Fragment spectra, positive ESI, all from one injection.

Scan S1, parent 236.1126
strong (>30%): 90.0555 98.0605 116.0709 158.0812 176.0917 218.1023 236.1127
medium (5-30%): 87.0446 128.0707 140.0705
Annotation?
Likely formula C9H17NO6 ([M+H]+, ion C9H18NO6+). Confidence 0.99. RT 1.2 min.
Peaks:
  236.1127 = C9H18NO6+ precursor
  218.1023 = C9H16NO5+ loss of H2O
  176.0917 = C7H14NO4+ loss of C2H4O2
  158.0812 = C7H12NO3+ loss of C2H6O3
  140.0705 = C7H10NO2+ loss of C2H8O4
  128.0707 = C6H10NO2+
  116.0709 = C5H10NO2+
  98.0605 = C5H8NO+
  90.0555 = C3H8NO2+
  87.0446 = C4H7O2+

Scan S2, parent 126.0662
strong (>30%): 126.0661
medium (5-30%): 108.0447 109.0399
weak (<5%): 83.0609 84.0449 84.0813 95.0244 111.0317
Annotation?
Likely formula C5H7N3O ([M+H]+, ion C5H8N3O+). Confidence 0.98. RT 1.3 min.
Chance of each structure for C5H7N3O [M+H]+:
  3-Methylcytosine, Cn1c(N)ccnc1=O, p=0.12
  none of these, p=0.88
Peaks:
  126.0661 = C5H8N3O+ precursor
  109.0399 = C5H5N2O+ loss of NH3
  95.0244 = C4H3N2O+ loss of CH5N
  84.0449 = C4H6NO+ loss of CH2N2
  83.0609 = C4H7N2+ loss of HNCO

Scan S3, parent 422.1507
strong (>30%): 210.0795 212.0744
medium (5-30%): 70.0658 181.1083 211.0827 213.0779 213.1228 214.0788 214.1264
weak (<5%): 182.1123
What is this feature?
Not annotated. RT 1.3 min.

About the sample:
Species: Streptomyces sp. 11-1-2
Instrument: Q Exactive
Strain: 11-1-2
Material: agar culture ethyl acetate extract
Time: 14 days
Medium: yeast extract-malt extract-starch agar
Genotype: wild type
Data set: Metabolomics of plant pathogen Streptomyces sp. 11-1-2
Tags: Streptomyces, Phytotoxin, Plant pathogen, metabolomics
Repository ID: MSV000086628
